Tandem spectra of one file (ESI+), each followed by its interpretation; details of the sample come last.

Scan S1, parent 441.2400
TOP (>50%)	81.0701 [C6H9+]	97.1012 [C7H13+]	107.0855 [C8H11+]	109.1012 [C8H13+]	125.0961	133.1011	151.1118 [C10H15O+]	253.1428 [C14H21O4+ (C11H17K lost)]	441.2436 [C25H38KO4+ precursor]
HIGH (15-50%)	67.0546 [C5H7+]	83.0856 [C6H11+]	93.0699 [C7H9+]	95.0855 [C7H11+]	105.0700 [C8H9+]	119.0856 [C9H11+]	149.0962 [C10H13O+]	189.1121 [C9H17O4+]	227.1275 [C12H19O4+]
Call: C25H38KO4+ fits the precursor and fragments; [M+K]+ of C25H38O4. Structure not assigned. tR 264 s.

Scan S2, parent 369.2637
TOP (>50%)	67.0546 [C5H7+]	81.0700 [C6H9+]	93.0699 [C7H9+]	95.0855 [C7H11+]	107.0855 [C8H11+]	109.1012 [C8H13+]	121.1011	277.2158 [C18H29O2+ (C3H8O3 lost)]
HIGH (15-50%)	69.0702 [C5H9+]	71.0858 [C5H11+]	99.0805 [C6H11O+]	125.0960	133.1013	135.1168	151.1118 [C10H15O+]	229.1429 [C12H21O4+ (C9H16O lost)]	295.2262 [C18H31O3+ (C3H6O2 lost)]	351.2543 [C21H35O4+ (H2O lost)]
Call: Ion formula probably C21H37O5+. tR 274 s.

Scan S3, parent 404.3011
TOP (>50%)	109.1012 [C8H13+]	229.1434 [C12H21O4+ (C9H21NO2 lost)]
HIGH (15-50%)	67.0546 [C5H7+]	81.0700 [C6H9+]	93.0699 [C7H9+]	95.0855 [C7H11+]	99.0804 [C6H11O+]	107.0855 [C8H11+]	114.0915	119.0856 [C9H11+]	133.1012	149.1326 [C11H17+]	159.1170 [C12H15+]	173.1176 [C9H17O3+]	227.1277	269.1743	277.2157 [C18H29O2+ (C3H13NO4 lost)]	351.2538 [C21H35O4+ (2 H2O + NH3 lost)]
Call: C21H42NO6+; most likely C21H38O6 as [M+NH4]+. No structure assigned. tR 274 s.

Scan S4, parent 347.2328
TOP (>50%)	347.2332 [C20H31N2O3+ precursor]
MID (4-15%)	130.0652 [C9H8N+]	149.0710 [C8H9N2O+ (C12H22O2 lost)]	175.0866 [C10H11N2O+ (C10H20O2 lost)]	192.0655 [C10H10NO3+ (C10H21N lost)]	218.0814 [C12H12NO3+ (C8H19N lost)]	221.0922 [C11H13N2O3+ (C9H18 lost)]	287.2114 [C18H27N2O+ (C2H4O2 lost)]	330.2057 [C20H28NO3+ (NH3 lost)]
LOW (<4%)	136.0631 [C7H8N2O+•]	159.0679 [C10H9NO+•]	161.0711 [C9H9N2O+ (C11H22O2 lost)]	174.0550 [C10H8NO2+ (C10H23NO lost)]	208.0843 [C10H12N2O3+•]	209.0922 [C10H13N2O3+ (C10H18 lost)]	244.2058 [C17H26N+ (C3H5NO3 lost)]	270.1849 [C18H24NO+ (C2H7NO2 lost)]	329.2220 [C20H29N2O2+ (H2O lost)]
Call: C20H31N2O3+; most likely C20H30N2O3 as [M+H]+. No structure assigned. tR 260 s.

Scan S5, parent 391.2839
TOP (>50%)	309.2569 [C23H33+ (CH6O4 lost)]	355.2623 [C24H35O2+ (2 H2O lost)]
HIGH (15-50%)	145.1012	147.1167	149.1327 [C11H17+]	215.1796 [C16H23+ (C8H16O4 lost)]	326.2556	337.2518 [C24H33O+ (3 H2O lost)]	373.2732 [C24H37O3+ (H2O lost)]
MID (4-15%)	81.0701 [C6H9+]	95.0856 [C7H11+]	107.0855 [C8H11+]	109.1012 [C8H13+]	161.1326 [C12H17+]	199.1481 [C15H19+ (C9H20O4 lost)]	201.1637 [C15H21+ (C9H18O4 lost)]	327.2658	372.2614
Call: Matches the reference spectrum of 12-Ketolithocholic acid. Formula C24H38O4, ion [M+H]+, structure CC(CCC(=O)O)C1CCC2C3CCC4CC(O)CCC4(C)C3CC(=O)C12C. A positional isomer or stereoisomer could give the same spectrum. tR 287 s.

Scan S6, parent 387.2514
TOP (>50%)	97.0648 [C6H9O+]	323.2367 [C23H31O+ (CH2O2 + H2O lost)]	369.2421 [C24H33O3+ (H2O lost)]
HIGH (15-50%)	81.0700 [C6H9+]	93.0699 [C7H9+]	95.0855 [C7H11+]	107.0855 [C8H11+]	109.0648 [C7H9O+]	119.0856 [C9H11+]	121.1012	125.0961	145.1012	147.1169	163.1117 [C11H15O+]	165.1275 [C11H17O+]	199.1482 [C15H19+ (C9H16O4 lost)]	351.2296
MID (4-15%)	333.2194 [C24H29O+ (3 H2O lost)]
Call: C24H35O4+; most likely C24H34O4 as [M+H]+. No structure assigned. tR 265 s.
Structure candidates for C24H34O4 [M+H]+, most likely first: 3,12-Dioxochol-4-en-24-oic Acid, CC(CCC(=O)O)C1CCC2C3CCC4=CC(=O)CCC4(C)C3CC(=O)C12C (41%) | not listed (59%)

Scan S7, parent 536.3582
TOP (>50%)	374.3055 [C24H40NO2+ (C6H10O5 lost)]	536.3588 [C30H50NO7+ precursor]
HIGH (15-50%)	104.1070 [C5H14NO+]	144.0655 [C6H10NO3+]	162.0762 [C6H12NO4+]	184.0733 [C9H12O4+•]
MID (4-15%)	81.0692 [C6H9+]	84.0436 [C4H6NO+]	95.0855 [C7H11+]	97.0285 [C5H5O2+]	107.0855 [C8H11+]	126.0549 [C6H8NO2+]	127.0390 [C6H7O3+]	135.1168	161.1325 [C12H17+]	375.3096	411.2897 [C27H39O3+ (C3H11NO4 lost)]	519.3326 [C30H47O7+ (NH3 lost)]
Call: Formula only (level 4): C30H49NO7, [M+H]+. tR 273 s.

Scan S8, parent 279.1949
TOP (>50%)	57.0704 [C4H9+]	69.0702 [C5H9+]	81.0700 [C6H9+ (C11H18O3 lost)]	95.0855 [C7H11+ (C10H16O3 lost)]	109.1012 [C8H13+ (C9H14O3 lost)]	121.1012	125.0597 [C7H9O2+ (C10H18O lost)]	279.1952 [C17H27O3+ precursor]
HIGH (15-50%)	67.0546 [C5H7+]	93.0699 [C7H9+ (C10H18O3 lost)]	107.0855 [C8H11+ (C9H16O3 lost)]	111.1168 [C8H15+ (C9H12O3 lost)]	127.1117	135.1168	149.1325 [C11H17+ (C6H10O3 lost)]	165.0910 [C10H13O2+ (C7H14O lost)]	183.1017 [C10H15O3+ (C7H12 lost)]	261.1849 [C17H25O2+ (H2O lost)]
Call: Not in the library, but it fragments like b-Caryophyllene oxide (C=C1CCC2OC2(C)CCC2C1CC2(C)C) offset by +58.0055 = +C2H2O2. Formula C17H26O3, [M+H]+. Treat the relationship as a lead only. tR 273 s.

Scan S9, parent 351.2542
TOP (>50%)	67.0546 [C5H7+]	71.0859 [C5H11+]	81.0701 [C6H9+]	93.0699 [C7H9+]	95.0855 [C7H11+]	99.0805 [C6H11O+]	105.0700 [C8H9+]	107.0856 [C8H11+]	109.1012 [C8H13+]	119.0856 [C9H11+]	121.1012	133.1012	147.1168	351.2538 [C21H35O4+ precursor]
HIGH (15-50%)	69.0702 [C5H9+]	135.1167	193.1223 [C12H17O2+ (C9H18O2 lost)]	317.1740
Call: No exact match. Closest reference: FA 18:3;O ([M+H]+ 295.2268), shifted by +56.0262 (+C3H4O). Likely C21H34O4, observed as [M+H]+. The link is tentative. tR 281 s.

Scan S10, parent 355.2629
TOP (>50%)	145.1011	309.2570 [C23H33+ (CH2O2 lost)]	355.2630 [C24H35O2+ precursor]
HIGH (15-50%)	149.1325 [C11H17+]
MID (4-15%)	81.0700 [C6H9+]	95.0855 [C7H11+]	107.0855 [C8H11+]	109.1012 [C8H13+]	121.1011	147.1168	159.1169 [C12H15+ (C12H20O2 lost)]	161.1325 [C12H17+ (C12H18O2 lost)]	199.1480 [C15H19+ (C9H16O2 lost)]	213.1637 [C16H21+ (C8H14O2 lost)]	215.1794 [C16H23+ (C8H12O2 lost)]	245.1535 [C16H21O2+ (C8H14 lost)]	310.2602	337.2521 [C24H33O+ (H2O lost)]
Call: Composition C24H35O2+; not identified further. May be an in-source fragment. tR 283 s.

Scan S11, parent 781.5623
TOP (>50%)	309.2570 [C23H33+]	355.2632 [C24H35O2+]	373.2739 [C24H37O3+]
HIGH (15-50%)	145.1012	337.2523 [C24H33O+]	391.2843 [C24H39O4+]
MID (4-15%)	95.0855 [C7H11+]	147.1168	149.1326 [C11H17+]	199.1480 [C15H19+]	201.1637 [C15H21+]	213.1636 [C16H21+]	215.1796 [C16H23+]	245.1534 [C16H21O2+]	310.2607	319.2419 [C24H31+]	356.2667	374.2770
Call: Composition C48H77O8+; not identified further. tR 285 s.

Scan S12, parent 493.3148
TOP (>50%)	81.0701 [C6H9+]	493.3123 [C28H45O7+ precursor]
HIGH (15-50%)	67.0546 [C5H7+]	93.0699 [C7H9+]	95.0856 [C7H11+]	99.0804 [C6H11O+]	105.0699 [C8H9+]	107.0854 [C8H11+]	109.0650 [C7H9O+]	109.1012 [C8H13+]	119.0855 [C9H11+]	121.1012	125.0961	131.0854 [C10H11+]	133.1012	145.1013	147.1170	159.1169 [C12H15+]
Call: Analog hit: Ergosta-7,24(28)-dien-6-one, 2,3,14,20,22-pentahydroxy-, (2beta,3beta,5beta,22R)- | C=C(CC(O)C(C)(O)C1CCC2(O)C3=CC(=O)C4CC(O)C(O)CC4(C)C3CCC12C)C(C)C | [M+H]+ | delta +15.9949 | +O. That gives C28H44O7 ([M+H]+). Treat the relationship as a lead only. tR 268 s.

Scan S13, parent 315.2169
TOP (>50%)	69.0702 [C5H9+]	81.0701 [C6H9+]	95.0856 [C7H11+]	109.1012 [C8H13+]	121.1012	315.2200 [C17H31O5+ precursor]
HIGH (15-50%)	67.0546 [C5H7+]	93.0699 [C7H9+]	97.1013 [C7H13+]	107.0855 [C8H11+]	113.0961	123.1169 [C9H15+ (C8H16O5 lost)]	135.1169	139.1117	149.1325 [C11H17+ (C6H14O5 lost)]	251.2006 [C16H27O2+ (CH2O2 + H2O lost)]	261.1848 [C17H25O2+ (3 H2O lost)]	279.1951 [C17H27O3+ (2 H2O lost)]
Call: Level 3: C17H30O5 | [M+H]+ | O=C(O)CCCCCCCCCCC(=O)CCCCC(=O)O or isomer Lipid shorthand: FA 17:2;O3. Chain isomers are possible. tR 278 s.

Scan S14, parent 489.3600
TOP (>50%)	189.1637 [C14H21+]	201.1637 [C15H21+]	205.1588 [C14H21O+]
HIGH (15-50%)	81.0700 [C6H9+]	95.0855 [C7H11+]	107.0855 [C8H11+]	109.1012 [C8H13+]	119.0855 [C9H11+]	121.1012	145.1012	159.1169 [C12H15+]	163.1117 [C11H15O+]	177.1636 [C13H21+]	187.1482 [C14H19+]	219.1744 [C15H23O+]	227.1278 [C12H19O4+]	407.3312 [C29H43O+ (CH6O4 lost)]	453.3375 [C30H45O3+ (2 H2O lost)]
Call: euscaphic acid, CC1CCC2(C(=O)O)CCC3(C)C(=CCC4C5(C)CC(O)C(O)C(C)(C)C5CCC43C)C2C1(C)O or a close isomer (C30H48O5, [M+H]+). tR 269 s.
Structure candidates for C30H48O5 [M+H]+, most likely first: euscaphic acid, CC1CCC2(C(=O)O)CCC3(C)C(=CCC4C5(C)CC(O)C(O)C(C)(C)C5CCC43C)C2C1(C)O (48%) | arjunic acid, CC1(C)CCC2(C(=O)O)CCC3(C)C(=CCC4C5(C)CC(O)C(O)C(C)(C)C5CCC43C)C2C1O (7%) | CC(C(=O)O)C1(O)CCC2C3=CCC4C5(C)CC(O)C(O)C(C)(C)C5CCC4(C)C3(C)CCC21C (4%) | CC1(C)CCC2(C(=O)O)CCC3(C)C(=CCC4C5(C)CC(O)C(O)C(C)(C)C5CCC43C)C2(O)C1 (4%) | not listed (37%)

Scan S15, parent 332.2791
TOP (>50%)	67.0546 [C5H7+]	81.0701 [C6H9+]	95.0856 [C7H11+]	109.1012 [C8H13+]	279.2314 [C18H31O2+ (2 H2O + NH3 lost)]
HIGH (15-50%)	69.0702 [C5H9+]	83.0857 [C6H11+]	93.0699 [C7H9+]	97.1012 [C7H13+]	107.0856 [C8H11+]	121.1012	123.1168 [C9H15+]	125.0961	135.1168	137.1325 [C10H17+ (C8H21NO4 lost)]	155.1067 [C9H15O2+ (C9H23NO2 lost)]	173.1171 [C9H17O3+ (C9H21NO lost)]	261.2208 [C18H29O+ (H9NO3 lost)]
Call: C18H38NO4+; most likely C18H34O4 as [M+NH4]+. No structure assigned. tR 288 s.

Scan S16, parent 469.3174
TOP (>50%)	81.0701 [C6H9+]	93.0699 [C7H9+]	95.0856 [C7H11+]	99.0804 [C6H11O+]	107.0855 [C8H11+]	133.1012	135.1168
HIGH (15-50%)	69.0702 [C5H9+]	83.0856 [C6H11+]	85.0649 [C5H9O+]	105.0700 [C8H9+]	109.1012 [C8H13+]	111.0806 [C7H11O+]	119.0856 [C9H11+]	121.1013	145.1011	147.1170	159.1169 [C12H15+]
Call: Ion formula probably C26H45O7+. This ion alone may not settle the call. tR 269 s.

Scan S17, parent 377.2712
TOP (>50%)	81.0701 [C6H9+]	93.0699 [C7H9+]	95.0855 [C7H11+]	99.0804 [C6H11O+]	107.0855 [C8H11+]	109.1013 [C8H13+]	119.0855 [C9H11+]	121.1011	125.0961	133.1012	141.0911 [C8H13O2+]	169.1225 [C10H17O2+]	359.2593 [C20H39O3S+ (H2O lost)]
HIGH (15-50%)	85.0650 [C5H9O+]	99.0440 [C5H7O2+]	109.0647 [C7H9O+]	123.0803	147.1168
Call: The ion is best explained as C20H41O4S+. tR 268 s.

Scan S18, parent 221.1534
TOP (>50%)	119.0856 [C9H11+ (C5H10O2 lost)]	161.1326 [C12H17+ (C2H4O2 lost)]	221.1539 [C14H21O2+ precursor]
HIGH (15-50%)	81.0701 [C6H9+ (C8H12O2 lost)]	93.0699 [C7H9+ (C7H12O2 lost)]	95.0856 [C7H11+ (C7H10O2 lost)]	99.0441	105.0699 [C8H9+ (C6H12O2 lost)]	107.0856 [C8H11+ (C6H10O2 lost)]	109.1012 [C8H13+ (C6H8O2 lost)]	121.1012	133.1012	135.0805 [C9H11O+ (C5H10O lost)]	147.1170	161.0965 [C11H13O+ (C3H8O lost)]	163.1119 [C11H15O+ (C3H6O lost)]	185.1326 [C14H17+ (2 H2O lost)]	203.1434 [C14H19O+ (H2O lost)]
Call: Level 3: related to the [M+H-H2O]+ ion of Walleminone, C=C1CC(O)C(O)C(C)C(=O)CC2C1CC2(C)C, with -CH2 (-14.0157 Da). Ion formula C14H21O2+. The link is tentative. tR 261 s.

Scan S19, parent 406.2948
TOP (>50%)	325.2524 [C23H33O+ (CH7NO3 lost)]	371.2582 [C24H35O3+ (H2O + NH3 lost)]
HIGH (15-50%)	147.1168	353.2476 [C24H33O2+ (2 H2O + NH3 lost)]	389.2687 [C24H37O4+ (NH3 lost)]
MID (4-15%)	145.1011	161.1325 [C12H17+]	165.1275 [C11H17O+]	199.1482 [C15H19+]	213.1637 [C16H21+ (C8H19NO4 lost)]	307.2413 [C23H31+ (CH9NO4 lost)]	326.2555	335.2366 [C24H31O+ (H9NO3 lost)]	372.2616
LOW (<4%)	133.1011	159.1169	211.1481	229.1587
Call: Composition C24H40NO4+; not identified further. tR 289 s.

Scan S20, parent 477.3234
TOP (>50%)	81.0701 [C6H9+]	93.0700 [C7H9+]	95.0856 [C7H11+]	107.0856 [C8H11+]	109.1013 [C8H13+]	133.1012	253.1429 [C14H21O4+]	477.3210 [C28H45O6+ precursor]
HIGH (15-50%)	59.0496 [C3H7O+]	67.0546 [C5H7+]	85.0649 [C5H9O+]	99.0805 [C6H11O+]	105.0700 [C8H9+]	119.0856 [C9H11+]	121.1013	125.0962	159.1170 [C12H15+]	227.1268 [C12H19O4+]
Call: Composition C28H45O6+; not identified further. Likely class: Prenol lipids. tR 268 s.

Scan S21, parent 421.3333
TOP (>50%)	367.2996 [C26H39O+ (3 H2O lost)]	385.3104 [C26H41O2+ (2 H2O lost)]
HIGH (15-50%)	81.0713	95.0869	107.0870	109.1026	113.0975	114.0928	121.1027	133.1011	145.1012	147.1168	159.1168 [C12H15+]	187.1480 [C14H19+]	213.1636 [C16H21+]	215.1795 [C16H23+]	241.1950	349.2890 [C26H37+ (H8O4 lost)]
Call: Composition C26H45O4+; not identified further. tR 271 s.

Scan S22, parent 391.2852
TOP (>50%)	215.1796 [C16H23+ (C8H16O4 lost)]	327.2679 [C23H35O+ (CH2O2 + H2O lost)]	355.2632 [C24H35O2+ (2 H2O lost)]
HIGH (15-50%)	95.0855 [C7H11+]	107.0855 [C8H11+]	121.1011	147.1168	149.0234	161.1325 [C12H17+]	201.1637 [C15H21+ (C9H18O4 lost)]	309.2570 [C23H33+ (CH6O4 lost)]	337.2519 [C24H33O+ (3 H2O lost)]	373.2742 [C24H37O3+ (H2O lost)]
MID (4-15%)	81.0700	109.1012 [C8H13+]	119.0855 [C9H11+]	133.1012	145.1012
Call: [M+H]+ of C24H38O4. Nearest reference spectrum 12-Ketolithocholic acid, CC(CCC(=O)O)C1CCC2C3CCC4CC(O)CCC4(C)C3CC(=O)C12C; the fit is partial, so an isomer is as likely. tR 265 s.

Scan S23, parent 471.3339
TOP (>50%)	81.0701 [C6H9+]	93.0699 [C7H9+]	95.0856 [C7H11+]	107.0855 [C8H11+]	109.1012 [C8H13+]
HIGH (15-50%)	67.0547 [C5H7+]	69.0702 [C5H9+]	83.0857 [C6H11+]	85.0649 [C5H9O+]	99.0805 [C6H11O+]	119.0856 [C9H11+]	121.1012	133.1012	135.1168	145.1013	147.1170	417.3018 [C26H41O4+ (3 H2O lost)]	435.3155
Call: Best formula C26H46O7 as [M+H]+; not identified further. tR 280 s.

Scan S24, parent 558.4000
TOP (>50%)	59.0496 [C3H7O+]	81.0701 [C6H9+]	107.0855 [C8H11+]	109.1012 [C8H13+]	125.0961	143.1068 [C8H15O2+]
HIGH (15-50%)	67.0546 [C5H7+]	71.0495 [C4H7O+]	93.0699 [C7H9+]	95.0856 [C7H11+]	97.1013 [C7H13+]	109.0648 [C7H9O+]	121.1012	127.1117 [C8H15O+]	133.1011	151.1119 [C10H15O+]	227.1276 [C12H19O4+]	299.2574 [C18H35O3+]
Call: Composition C30H56NO8+; not identified further. This ion alone may not settle the call. tR 289 s.

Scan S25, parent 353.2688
TOP (>50%)	67.0546 [C5H7+]	81.0700 [C6H9+]	93.0699 [C7H9+]	95.0855 [C7H11+]	107.0855 [C8H11+]	109.1012 [C8H13+]	121.1012	261.2212 [C18H29O+ (C3H8O3 lost)]
HIGH (15-50%)	69.0702 [C5H9+]	71.0858 [C5H11+]	83.0857 [C6H11+]	99.0805 [C6H11O+]	135.1168	147.1169	149.1326 [C11H17+]	163.1481 [C12H19+ (C9H18O4 lost)]	279.2312 [C18H31O2+ (C3H6O2 lost)]	353.2697 [C21H37O4+ precursor]
Call: Composition C21H37O4+; not identified further. tR 270 s.

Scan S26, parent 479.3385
TOP (>50%)	81.0701 [C6H9+]	95.0856 [C7H11+]	109.1012 [C8H13+]	137.0597 [C8H9O2+]
HIGH (15-50%)	67.0546 [C5H7+]	85.0649 [C5H9O+]	93.0699 [C7H9+]	99.0805 [C6H11O+]	105.0699 [C8H9+]	107.0855 [C8H11+]	109.0648 [C7H9O+]	119.0855 [C9H11+]	121.1012	133.1012	135.1169	159.1169 [C12H15+]	161.1325 [C12H17+]	221.1534 [C14H21O2+]
Call: Composition C28H47O6+; not identified further. tR 279 s.

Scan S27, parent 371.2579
TOP (>50%)	147.1168	325.2523 [C23H33O+ (CH2O2 lost)]
HIGH (15-50%)	145.1012	307.2413 [C23H31+ (CH2O2 + H2O lost)]	353.2475 [C24H33O2+ (H2O lost)]	371.2581 [C24H35O3+ precursor]
MID (4-15%)	105.0698 [C8H9+]	107.0855 [C8H11+]	119.0855 [C9H11+]	133.1011	159.1169 [C12H15+]	161.1325 [C12H17+]	165.1274 [C11H17O+]	199.1481 [C15H19+ (C9H16O3 lost)]	211.1481 [C16H19+ (C8H16O3 lost)]	213.1637 [C16H21+ (C8H14O3 lost)]	326.2557	335.2366 [C24H31O+ (2 H2O lost)]
Call: Composition C24H35O3+; not identified further. tR 289 s.

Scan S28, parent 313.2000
TOP (>50%)	97.1012 [C7H13+]	125.0961	189.1122 [C9H17O4+ (C8H12O lost)]
HIGH (15-50%)	55.0547 [C4H7+]	83.0857 [C6H11+]	107.0856 [C8H11+]
MID (4-15%)	67.0546 [C5H7+]	69.0338 [C4H5O+]	69.0702 [C5H9+]	79.0544 [C6H7+]	81.0700 [C6H9+]	93.0700 [C7H9+]	95.0856 [C7H11+]	135.0804 [C9H11O+ (C8H18O4 lost)]	143.1067 [C8H15O2+ (C9H14O3 lost)]	153.0911 [C9H13O2+ (C8H16O3 lost)]	171.1016 [C9H15O3+ (C8H14O2 lost)]	277.2156
Call: Ion formula probably C17H29O5+. tR 263 s.

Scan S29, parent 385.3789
TOP (>50%)	86.0965 [C5H12N+]	367.3684 [C23H47N2O+ (H2O lost)]	385.3789 [C23H49N2O2+ precursor]
HIGH (15-50%)	350.3419 [C23H44NO+ (H2O + NH3 lost)]
MID (4-15%)	69.0702 [C5H9+]	81.0700 [C6H9+]	95.0855	103.1230 [C5H15N2+]	109.1012 [C8H13+]	293.2105	368.3723
LOW (<4%)	67.0546	83.0857 [C6H11+]	87.0997	97.1012 [C7H13+]	121.1012	125.0961	135.1168
Call: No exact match. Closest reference: 3-hydroxytetradecanoyl cadaverine, CCCCCCCCCCCC(O)CC(=O)NCCCCCN ([M+H]+ 329.3163), shifted by +56.0626 (+C4H8). Formula C23H48N2O2, [M+H]+. The scaffold is a hypothesis. tR 286 s.

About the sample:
Organism: Homo sapiens
Instrument: Q Exactive
Study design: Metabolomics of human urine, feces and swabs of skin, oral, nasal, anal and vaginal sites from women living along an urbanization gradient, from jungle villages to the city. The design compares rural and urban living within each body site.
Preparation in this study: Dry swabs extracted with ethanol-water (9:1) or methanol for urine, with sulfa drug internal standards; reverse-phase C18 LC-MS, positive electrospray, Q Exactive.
Method: C18 positive ESI, Q Exactive
Material: feces
Clinical group: healthy
Extract: ethanol-water (9:1)
Project: Amerindians UrbanizationGradient
Tags: feces, urine, skin, urban
